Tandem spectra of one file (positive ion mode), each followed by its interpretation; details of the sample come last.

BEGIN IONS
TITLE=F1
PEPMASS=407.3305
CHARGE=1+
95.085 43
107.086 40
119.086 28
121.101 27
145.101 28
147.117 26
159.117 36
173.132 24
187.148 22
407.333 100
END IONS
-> The ion is C29H43O+. Retention 343 s.
Peaks:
  407.333 C29H43O+ (precursor)
  187.148 C14H19+
  173.132 C13H17+
  159.117 C12H15+
  147.117 C11H15+
  145.101 C11H13+
  121.101 C9H13+
  119.086 C9H11+
  107.086 C8H11+
  95.085 C7H11+

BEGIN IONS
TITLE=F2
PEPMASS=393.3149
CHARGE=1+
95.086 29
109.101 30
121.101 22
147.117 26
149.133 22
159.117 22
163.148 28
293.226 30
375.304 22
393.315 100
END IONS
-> The ion is C28H41O+. Retention 365 s.
Peaks:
  393.315 C28H41O+ (precursor)
  375.304 C28H39+ (loss of H2O)
  293.226 C22H29+
  163.148 C12H19+
  159.117 C12H15+
  149.133 C11H17+
  147.117 C11H15+
  121.101 C9H13+
  109.101 C8H13+
  95.086 C7H11+

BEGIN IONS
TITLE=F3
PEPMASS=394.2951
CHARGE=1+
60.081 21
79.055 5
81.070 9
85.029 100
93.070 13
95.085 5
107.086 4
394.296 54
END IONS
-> The ion is C23H40NO4+. Retention 339 s.
Peaks:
  394.296 C23H40NO4+ (precursor)
  107.086 C8H11+
  95.085 C7H11+
  93.070 C7H9+
  85.029 C4H5O2+
  81.070 C6H9+
  79.055 C6H7+
  60.081 C3H10N+

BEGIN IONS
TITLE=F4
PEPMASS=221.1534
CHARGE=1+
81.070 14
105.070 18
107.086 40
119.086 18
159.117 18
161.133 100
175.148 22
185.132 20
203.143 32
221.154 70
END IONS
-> Ion C14H21O2+, likely [M+H]+ of C14H20O2; structure open. Retention 345 s.
Peaks:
  221.154 C14H21O2+ (precursor)
  203.143 C14H19O+ (loss of H2O)
  185.132 C14H17+ (loss of 2 H2O)
  175.148 C13H19+ (loss of CH2O2)
  161.133 C12H17+ (loss of C2H4O2)
  159.117 C12H15+ (loss of C2H6O2)
  119.086 C9H11+
  107.086 C8H11+
  105.070 C8H9+
  81.070 C6H9+

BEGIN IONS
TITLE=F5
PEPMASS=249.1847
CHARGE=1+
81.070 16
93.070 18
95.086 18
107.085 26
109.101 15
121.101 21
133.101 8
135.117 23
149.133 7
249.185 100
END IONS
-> The ion is C16H25O2+. Retention 345 s.
Peaks:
  249.185 C16H25O2+ (precursor)
  149.133 C11H17+
  135.117 C10H15+
  133.101 C10H13+
  121.101 C9H13+
  109.101 C8H13+
  107.085 C8H11+
  95.086 C7H11+
  93.070 C7H9+
  81.070 C6H9+

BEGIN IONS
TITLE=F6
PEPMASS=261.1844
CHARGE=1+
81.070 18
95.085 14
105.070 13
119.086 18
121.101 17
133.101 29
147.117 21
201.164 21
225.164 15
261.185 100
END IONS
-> The ion is C17H25O2+. Possibly formed in the source. Retention 345 s.
Peaks:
  261.185 C17H25O2+ (precursor)
  225.164 C17H21+ (loss of 2 H2O)
  201.164 C15H21+ (loss of C2H4O2)
  147.117 C11H15+
  133.101 C10H13+
  121.101 C9H13+
  119.086 C9H11+
  105.070 C8H9+
  95.085 C7H11+
  81.070 C6H9+

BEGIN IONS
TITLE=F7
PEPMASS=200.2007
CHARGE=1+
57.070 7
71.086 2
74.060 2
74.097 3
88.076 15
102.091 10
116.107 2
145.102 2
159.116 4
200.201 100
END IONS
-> Ion C12H26NO+, likely [M+H]+ of C12H25NO; structure open. Likely class: Fatty Acyls. Retention 358 s.
Peaks:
  200.201 C12H26NO+ (precursor)
  116.107 C6H14NO+ (loss of C6H12)
  102.091 C5H12NO+ (loss of C7H14)
  88.076 C4H10NO+
  74.097 C4H12N+
  74.060 C3H8NO+
  71.086 C5H11+
  57.070 C4H9+
Possible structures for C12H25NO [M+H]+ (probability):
  Dodecanamide, CCCCCCCCCCCC(N)=O 0.38
  N,N-Dimethyldecanamide, CCCCCCCCCC(=O)N(C)C 0.06
  something else 0.56

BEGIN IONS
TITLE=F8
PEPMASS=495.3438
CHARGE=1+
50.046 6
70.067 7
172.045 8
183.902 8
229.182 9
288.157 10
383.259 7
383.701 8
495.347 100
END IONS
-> Unassigned. Retention 359 s.

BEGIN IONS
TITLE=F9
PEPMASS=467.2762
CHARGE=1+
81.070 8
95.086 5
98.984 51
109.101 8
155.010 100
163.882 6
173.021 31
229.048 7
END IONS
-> The ion is C22H44O8P+. Retention 367 s.
Peaks:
  229.048 C6H14O7P+
  173.021 C3H10O6P+
  155.010 C3H8O5P+
  109.101 C8H13+
  98.984 H4O4P+
  95.086 C7H11+
  81.070 C6H9+

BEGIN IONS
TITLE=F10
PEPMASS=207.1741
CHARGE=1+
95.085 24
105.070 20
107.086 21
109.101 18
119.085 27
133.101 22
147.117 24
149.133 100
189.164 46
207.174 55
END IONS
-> The ion is C14H23O+. Retention 368 s.
Peaks:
  207.174 C14H23O+ (precursor)
  189.164 C14H21+ (loss of H2O)
  149.133 C11H17+ (loss of C3H6O)
  147.117 C11H15+ (loss of C3H8O)
  133.101 C10H13+ (loss of C4H10O)
  119.085 C9H11+ (loss of C5H12O)
  109.101 C8H13+ (loss of C6H10O)
  107.086 C8H11+
  105.070 C8H9+
  95.085 C7H11+
Possible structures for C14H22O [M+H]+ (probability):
  alpha-Irone, CC(=O)C=CC1C(C)=CCC(C)C1(C)C 0.10
  something else 0.90

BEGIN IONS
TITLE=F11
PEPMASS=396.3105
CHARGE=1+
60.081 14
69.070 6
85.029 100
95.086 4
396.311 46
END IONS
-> The ion is C23H42NO4+. Retention 352 s.
Peaks:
  396.311 C23H42NO4+ (precursor)
  95.086 C7H11+
  85.029 C4H5O2+
  69.070 C5H9+
  60.081 C3H10N+

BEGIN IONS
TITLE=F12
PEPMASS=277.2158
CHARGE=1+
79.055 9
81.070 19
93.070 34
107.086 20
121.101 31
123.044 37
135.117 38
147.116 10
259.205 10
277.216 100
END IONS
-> The ion is C18H29O2+. Retention 342 s.
Peaks:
  277.216 C18H29O2+ (precursor)
  259.205 C18H27O+ (loss of H2O)
  147.116 C11H15+
  135.117 C10H15+
  123.044 C7H7O2+
  121.101 C9H13+
  107.086 C8H11+
  93.070 C7H9+
  81.070 C6H9+
  79.055 C6H7+

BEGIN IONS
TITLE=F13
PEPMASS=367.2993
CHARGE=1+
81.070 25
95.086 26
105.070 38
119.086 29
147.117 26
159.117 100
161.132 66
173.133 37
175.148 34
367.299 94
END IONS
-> The ion is C26H39O+. Retention 344 s.
Peaks:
  367.299 C26H39O+ (precursor)
  175.148 C13H19+
  173.133 C13H17+
  161.132 C12H17+
  159.117 C12H15+
  147.117 C11H15+
  119.086 C9H11+
  105.070 C8H9+
  95.086 C7H11+
  81.070 C6H9+

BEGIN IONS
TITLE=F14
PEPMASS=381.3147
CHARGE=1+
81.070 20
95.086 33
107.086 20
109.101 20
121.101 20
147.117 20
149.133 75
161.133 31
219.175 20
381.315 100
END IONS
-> The ion is C27H41O+. Retention 368 s.
Peaks:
  381.315 C27H41O+ (precursor)
  219.175 C15H23O+
  161.133 C12H17+
  149.133 C11H17+
  147.117 C11H15+
  121.101 C9H13+
  109.101 C8H13+
  107.086 C8H11+
  95.086 C7H11+
  81.070 C6H9+

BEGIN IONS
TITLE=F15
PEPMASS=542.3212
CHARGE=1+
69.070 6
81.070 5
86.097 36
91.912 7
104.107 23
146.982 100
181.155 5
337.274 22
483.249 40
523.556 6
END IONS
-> Ion C26H50NNaO7P+, likely [M+Na]+ of C26H50NO7P; structure open. Retention 356 s.
Peaks:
  483.249 C23H41NaO7P+ (loss of C3H9N)
  337.274 C21H37O3+
  146.982 C2H5NaO4P+
  104.107 C5H14NO+
  86.097 C5H12N+
  81.070 C6H9+
  69.070 C5H9+

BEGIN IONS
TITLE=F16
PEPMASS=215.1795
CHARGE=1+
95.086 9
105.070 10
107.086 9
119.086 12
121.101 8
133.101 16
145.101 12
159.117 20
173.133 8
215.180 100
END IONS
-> The ion is C16H23+. Retention 344 s.
Peaks:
  215.180 C16H23+ (precursor)
  173.133 C13H17+ (loss of C3H6)
  159.117 C12H15+ (loss of C4H8)
  145.101 C11H13+ (loss of C5H10)
  133.101 C10H13+ (loss of C6H10)
  121.101 C9H13+ (loss of C7H10)
  119.086 C9H11+ (loss of C7H12)
  107.086 C8H11+
  105.070 C8H9+
  95.086 C7H11+

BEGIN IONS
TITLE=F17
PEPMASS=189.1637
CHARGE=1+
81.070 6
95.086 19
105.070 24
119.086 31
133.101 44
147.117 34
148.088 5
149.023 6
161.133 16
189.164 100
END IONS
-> The ion is C14H21+. Retention 357 s.
Peaks:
  189.164 C14H21+ (precursor)
  161.133 C12H17+ (loss of C2H4)
  147.117 C11H15+ (loss of C3H6)
  133.101 C10H13+ (loss of C4H8)
  119.086 C9H11+ (loss of C5H10)
  105.070 C8H9+ (loss of C6H12)
  95.086 C7H11+ (loss of C7H10)
  81.070 C6H9+

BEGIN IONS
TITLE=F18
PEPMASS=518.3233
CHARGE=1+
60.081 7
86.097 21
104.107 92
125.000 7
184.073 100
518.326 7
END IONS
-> LPC 18:3, C26H48NO7P, [M+H]+; lysophosphatidylcholine by its class-specific fragments. Retention 343 s.
Peaks:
  518.326 C26H49NO7P+ (precursor)
  184.073 C5H15NO4P+
  125.000 C2H6O4P+
  104.107 C5H14NO+
  86.097 C5H12N+
  60.081 C3H10N+

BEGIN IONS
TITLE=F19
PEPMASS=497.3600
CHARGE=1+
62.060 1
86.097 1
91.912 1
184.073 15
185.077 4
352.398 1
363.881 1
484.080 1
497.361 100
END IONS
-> Unknown. Retention 368 s.

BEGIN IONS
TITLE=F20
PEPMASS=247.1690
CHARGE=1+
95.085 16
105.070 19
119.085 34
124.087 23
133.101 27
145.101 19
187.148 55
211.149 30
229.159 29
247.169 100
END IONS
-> The ion is C16H23O2+. Possibly formed in the source. Retention 345 s.
Peaks:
  247.169 C16H23O2+ (precursor)
  229.159 C16H21O+ (loss of H2O)
  211.149 C16H19+ (loss of 2 H2O)
  187.148 C14H19+ (loss of C2H4O2)
  145.101 C11H13+
  133.101 C10H13+
  119.085 C9H11+
  105.070 C8H9+
  95.085 C7H11+

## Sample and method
Sample origin: Mus musculus
MS platform: Q Exactive
Sample: method: C18 reverse phase, positive mode, Q Exactive; treatment: vehicle (borate-buffered saline); social defeat: SD; latitude and longitude as deposited: 40.10 N, 107.25 W; time: day 62; setting: chronic disruption of rhythms; strain: C57BL/6N; material: feces
Dataset: ONR Primary - Stool
Keywords: GNPS, stool, sleep, metabolomics
